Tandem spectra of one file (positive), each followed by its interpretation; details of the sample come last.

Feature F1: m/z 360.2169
strong (>30%): 315.1592 [C19H23O4+ (C2H7N lost)] 133.0648 [C9H9O+]
medium (5-30%): 217.0860 [C13H13O3+] 185.0267 189.0910 [C12H13O2+] 182.0938
weak (<5%): 125.0597 [C7H9O2+] 199.0751 [C13H11O2+]
Annotation?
The ion is C21H30NO4+. tR 542 s.

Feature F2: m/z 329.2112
strong (>30%): 143.0856 [C11H11+] 79.0545 [C6H7+] 131.0856 [C10H11+] 105.0700 [C8H9+] 93.0700 [C7H9+] 129.0699 [C10H9+] 91.0543 [C7H7+] 117.0699 [C9H9+] 297.1849 [C20H25O2+ (CH4O lost)] 81.0701 [C6H9+] 119.0856 [C9H11+] 145.1012 [C11H13+] 95.0856 [C7H11+] 109.0649 [C7H9O+] 107.0856 [C8H11+] 135.0805 [C9H11O+] 155.0856 [C12H11+] 157.1013 [C12H13+] 181.1011 [C14H13+] 169.1013 [C13H13+] 195.1169 [C15H15+] 121.1012 [C9H13+] 85.0649 [C5H9O+] 133.1012 [C10H13+] 189.0900 147.0805 [C10H11O+] 183.1168 [C14H15+] 284.2125
What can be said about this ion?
The ion is C21H29O3+. tR 644 s.

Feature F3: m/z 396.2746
strong (>30%): 131.0856 [C10H11+] 117.0698 [C9H9+] 91.0542 [C7H7+] 129.0698 [C10H9+] 143.0856 [C11H11+] 145.1012 [C11H13+] 157.1012 [C12H13+] 169.1012 [C13H13+] 119.0855 [C9H11+] 105.0699 [C8H9+] 93.0699 [C7H9+] 171.1168 [C13H15+] 81.0700 [C6H9+] 79.0544 [C6H7+] 107.0855 [C8H11+] 133.1012 [C10H13+] 183.1167 [C14H15+] 141.0699 [C11H9+] 181.1011 [C14H13+] 155.0855 [C12H11+] 159.1169 [C12H15+] 95.0855 [C7H11+] 121.1012 [C9H13+] 185.1323 [C14H17+] 209.1331 [C16H17+] 195.1168 [C15H15+] 135.0804 [C9H11O+] 167.0851 [C13H11+]
What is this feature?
The ion is C22H38NO5+. tR 515 s.

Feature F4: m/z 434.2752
strong (>30%): 203.1278 [C10H19O4+] 111.0441 [C6H7O2+] 257.1750 [C14H25O4+] 161.0810 [C7H13O4+] 143.0704 [C7H11O3+] 125.0962 [C8H13O+] 115.0754 [C6H11O2+] 129.0547 [C6H9O3+]
medium (5-30%): 215.1278 [C11H19O4+] 97.1013 [C7H13+] 153.0911 [C9H13O2+] 185.1174 [C10H17O3+] 135.0805 [C9H11O+] 107.0855 [C8H11+] 83.0493 [C5H7O+] 171.1020 [C9H15O3+] 189.1122 [C9H17O4+] 97.0649 [C6H9O+] 167.1432 [C11H19O+] 157.1224 [C9H17O2+] 93.0700 [C7H9+] 83.0857 [C6H11+] 81.0701 [C6H9+] 149.1328 [C11H17+] 225.1477 [C13H21O3+] 385.2226 [C20H33O7+ (CH7NO lost)]
weak (<5%): 109.1012 [C8H13+] 169.0862 [C9H13O3+]
Annotation?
C21H40NO8+; most likely C21H36O8 as [M+NH4]+. No structure assigned. tR 618 s.

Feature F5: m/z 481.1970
strong (>30%): 150.0914 [C9H12NO+]
medium (5-30%): 99.0441 [C5H7O2+] 435.1917 [C25H27N2O5+ (CH2O2 lost)] 344.1131 [C18H18NO6+] 284.0917 [C16H14NO4+] 326.1026 [C18H16NO5+] 100.0475 463.1855 [C26H27N2O6+ (H2O lost)] 270.0765 [C15H12NO4+] 431.1605 [C25H23N2O5+ (CH6O2 lost)]
weak (<5%): 421.1762 [C24H25N2O5+ (C2H4O2 lost)] 272.0920 [C15H14NO4+] 407.1975 [C24H27N2O4+ (C2H2O3 lost)] 122.0965 [C8H12N+]
What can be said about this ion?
C26H29N2O7+; most likely C26H28N2O7 as [M+H]+. No structure assigned. tR 500 s.

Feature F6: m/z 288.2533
strong (>30%): 106.0862 [C4H12NO2+] 88.0757 [C4H10NO+]
medium (5-30%): 227.2006 [C14H27O2+ (C2H7NO lost)] 239.1642 217.1435 221.1537 139.1118 [C9H15O+] 167.1067 121.1012 [C9H13+] 215.1642 [C12H23O3+ (C4H11N lost)] 95.0855 [C7H11+] 197.1534
weak (<5%): 99.0440 [C5H7O2+] 81.0700 [C6H9+] 270.2427 [C16H32NO2+ (H2O lost)]
What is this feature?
C16H34NO3+; most likely C16H33NO3 as [M+H]+. No structure assigned. Class: Fatty Acyls. tR 587 s.

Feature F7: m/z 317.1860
strong (>30%): 101.0598 [C5H9O2+] 317.1860 [precursor]
medium (5-30%): 217.1337 [C13H17N2O+] 231.1494 [C14H19N2O+ (C4H6O2 lost)]
Which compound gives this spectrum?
The ion is C18H25N2O3+. tR 591 s.

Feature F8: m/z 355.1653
strong (>30%): 238.0864 [C15H12NO2+] 101.0598 [C5H9O2+] 118.0863 [C5H12NO2+]
medium (5-30%): 91.0542 [C7H7+] 120.0444 [C7H6NO+]
What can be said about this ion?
C20H23N2O4+; most likely C20H22N2O4 as [M+H]+. No structure assigned. Class: Benzene and substituted derivatives. tR 520 s.

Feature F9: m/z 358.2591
strong (>30%): 144.0656 [C6H10NO3+] 176.0918 [C7H14NO4+] 116.0706 [C5H10NO2+] 84.0445 [C4H6NO+] 158.0812 [C7H12NO3+]
medium (5-30%): 98.0601 [C5H8NO+] 217.1435 139.1118 159.0653 [C7H11O4+] 121.1012 95.0856 [C7H11+]
weak (<5%): 143.1067 109.1012 [C8H13+]
Best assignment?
Level 3: related to the [M+H]+ ion of aminoadipic-acid-C12:0, CCCCCCCCCCCC(=O)NC(CCCC(=O)O)C(=O)O, with +CH2 (+14.0157 Da). Likely C19H35NO5, observed as [M+H]+. Likely change: one more CH2 (methylated form or homolog). tR 638 s.

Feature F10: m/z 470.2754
strong (>30%): 171.0806 [C12H11O+] 89.0598 [C4H9O2+] 133.0860 [C6H13O3+] 215.1070 [C14H15O2+]
medium (5-30%): 197.0963 [C14H13O+] 143.0856 [C11H11+] 259.1333 453.2523 177.1123 [C8H17O4+] 87.0442 [C4H7O2+] 123.0806 [C8H11O+] 107.0856 [C8H11+] 169.0647 [C12H9O+] 121.1012 [C9H13+] 95.0856 [C7H11+] 93.0700 [C7H9+] 109.1012 [C8H13+] 81.0702 [C6H9+] 119.0857 [C9H11+] 99.0439 [C5H7O2+] 217.1228 [C14H17O2+]
weak (<5%): 109.0650 [C7H9O+] 241.1229 [C16H17O2+] 149.0233 [C8H5O3+] 139.1119 [C9H15O+] 128.0621 105.0700 [C8H9+] 199.1118 [C14H15O+]
What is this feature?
C24H40NO8+; most likely C24H36O8 as [M+NH4]+. No structure assigned. tR 507 s.

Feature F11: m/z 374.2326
strong (>30%): 329.1748 [C20H25O4+ (C2H7N lost)] 261.1850 [C17H25O2+] 292.2271 [C18H30NO2+ (C4H2O2 lost)] 133.0648 [C9H9O+]
medium (5-30%): 149.0598 [C9H9O2+] 217.0860 [C13H13O3+]
weak (<5%): 189.0909 [C12H13O2+] 196.1095 114.1277 [C7H16N+] 105.0698 [C8H9+] 199.0752 [C13H11O2+]
Annotation?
Ion formula probably C22H32NO4+. tR 571 s.

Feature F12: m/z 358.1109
strong (>30%): 105.0336 [C7H5O+]
medium (5-30%): 176.0530 [C10H10NS+] 148.0757 [C9H10NO+] 206.0812 [C11H12NO3+] 298.0899 [C17H16NO2S+ (C2H4O2 lost)] 236.0742 [C12H14NO2S+] 146.0601 [C9H8NO+] 95.0492 [C6H7O+] 205.0320 [C11H9O2S+] 135.0805 [C9H11O+] 122.0601 [C7H8NO+]
weak (<5%): 280.0793 [C17H14NOS+ (C2H6O3 lost)] 238.0532 [C11H12NO3S+]
Which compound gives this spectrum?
C19H20NO4S+; most likely C19H19NO4S as [M+H]+. No structure assigned. tR 547 s.
Possible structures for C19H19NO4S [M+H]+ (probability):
- COC(=O)C(CSCC(=O)c1ccccc1)NC(=O)c1ccccc1 (in silico) (0.10)
- none of these (0.90)

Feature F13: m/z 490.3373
strong (>30%): 215.1279 [C11H19O4+] 111.0441 [C6H7O2+] 129.0546 [C6H9O3+] 161.0809 [C7H13O4+] 147.0652 [C6H11O4+] 143.0703 [C7H11O3+] 201.1121 [C10H17O4+] 101.0597 [C5H9O2+]
medium (5-30%): 313.2373 [C18H33O4+] 183.1016 [C10H15O3+] 115.0754 [C6H11O2+] 83.0493 [C5H7O+] 361.1857 [C17H29O8+]
weak (<5%): 329.1592
Annotation?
C25H48NO8+; most likely C25H44O8 as [M+NH4]+. No structure assigned. tR 661 s.

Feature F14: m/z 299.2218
strong (>30%): 113.0961 [C7H13O+] 85.1013 [C6H13+] 249.1850 [C16H25O2+ (CH6O2 lost)] 95.0856 [C7H11+] 155.1066 [C9H15O2+] 107.0855 [C8H11+] 165.1275 [C11H17O+] 203.1794 [C15H23+ (C2H8O4 lost)] 119.0856 [C9H11+]
medium (5-30%): 139.0754 [C8H11O2+] 93.0699 [C7H9+] 133.1012 [C10H13+] 111.0804 [C7H11O+] 83.0857 [C6H11+] 81.0701 [C6H9+] 91.0542 [C7H7+] 109.1012 [C8H13+] 267.1958 [C16H27O3+ (CH4O lost)] 79.0544 [C6H7+] 137.0963 [C9H13O+] 105.0699 [C8H9+] 99.0805 [C6H11O+] 143.0856 [C11H11+] 281.2146 121.1011 [C9H13+] 151.1118 [C10H15O+] 171.1169 147.1168 [C11H15+]
What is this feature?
C17H31O4+; most likely C17H30O4 as [M+H]+. No structure assigned. tR 514 s.

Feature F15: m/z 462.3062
strong (>30%): 157.1224 [C9H17O2+] 125.0962 [C8H13O+] 143.1067 [C8H15O2+] 97.1012 [C7H13+]
medium (5-30%): 83.0857 [C6H11+] 107.0856 [C8H11+] 303.1804 [C15H27O6+] 111.0441 [C6H7O2+]
What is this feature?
The ion is C23H44NO8+. tR 614 s.

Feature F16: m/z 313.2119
strong (>30%): 143.0815 [C6H11N2O2+] 153.1275 [C10H17O+] 144.0656 [C6H10NO3+] 83.0605 [C4H7N2+] 170.1540 [C10H20NO+]
medium (5-30%): 83.0857 [C6H11+] 81.0701 [C6H9+] 107.0855 [C8H11+] 93.0699 [C7H9+] 95.0856 [C7H11+] 313.2151 [precursor] 109.1012 [C8H13+] 135.1168 [C10H15+] 97.0648 [C6H9O+] 119.0856 [C9H11+] 133.1012 [C10H13+] 281.1869 [C15H25N2O3+ (CH4O lost)] 79.0545 [C6H7+] 157.1013 [C12H13+] 121.1012 [C9H13+] 105.0699 [C8H9+] 145.1012 [C11H13+] 84.0445 [C4H6NO+] 123.0806 [C8H11O+] 295.2268 131.0856 [C10H11+] 111.0805 [C7H11O+] 277.2159
Which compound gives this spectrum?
C16H29N2O4+; most likely C16H28N2O4 as [M+H]+. No structure assigned. tR 524 s.

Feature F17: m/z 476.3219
strong (>30%): 157.1224 [C9H17O2+] 125.0961 [C8H13O+] 97.1012 [C7H13+]
medium (5-30%): 83.0856 [C6H11+] 111.0440 [C6H7O2+]
weak (<5%): 143.1067 [C8H15O2+]
What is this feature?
Ion formula probably C24H46NO8+. tR 645 s.

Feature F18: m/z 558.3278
strong (>30%): 171.0806 [C12H11O+] 89.0598 [C4H9O2+] 117.0911 [C6H13O2+] 133.0860 [C6H13O3+] 215.1070 [C14H15O2+]
medium (5-30%): 175.1330 [C9H19O3+] 197.0963 [C14H13O+] 87.0442 [C4H7O2+] 143.0857 [C11H11+] 177.1122 [C8H17O4+] 233.1748 [C12H25O4+] 115.0754 [C6H11O2+] 259.1330 [C16H19O3+] 169.0648 [C12H9O+] 131.0703 [C6H11O3+]
weak (<5%): 173.0961 [C12H13O+] 139.1119 [C9H15O+] 153.0699 [C12H9+]
Identity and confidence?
C28H48NO10+; most likely C28H44O10 as [M+NH4]+. No structure assigned. Class: Naphthalenes. tR 512 s.
Possible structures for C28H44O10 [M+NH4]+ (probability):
- OCCOCCOCCOCCOCCOCCOCCOCCOCCOc1cccc2ccccc12 (0.20)
- OCCOCCOCCOCCOCCOCCOCCOCCOCCOc1ccc2ccccc2c1 (0.12)
- none of these (0.68)

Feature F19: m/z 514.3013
strong (>30%): 171.0806 [C12H11O+] 89.0598 [C4H9O2+] 133.0860 [C6H13O3+] 215.1070 [C14H15O2+]
medium (5-30%): 197.0963 [C14H13O+] 143.0856 [C11H11+] 87.0442 [C4H7O2+] 177.1124 [C8H17O4+] 259.1332 [C16H19O3+] 169.0648 [C12H9O+] 497.2766
weak (<5%): 139.1120 [C9H15O+] 153.0700 [C12H9+]
Best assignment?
C26H44NO9+; most likely C26H40O9 as [M+NH4]+. No structure assigned. Class: Naphthalenes. tR 509 s.

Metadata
Source given for the study: environmental samples
MS platform: Q Exactive
Study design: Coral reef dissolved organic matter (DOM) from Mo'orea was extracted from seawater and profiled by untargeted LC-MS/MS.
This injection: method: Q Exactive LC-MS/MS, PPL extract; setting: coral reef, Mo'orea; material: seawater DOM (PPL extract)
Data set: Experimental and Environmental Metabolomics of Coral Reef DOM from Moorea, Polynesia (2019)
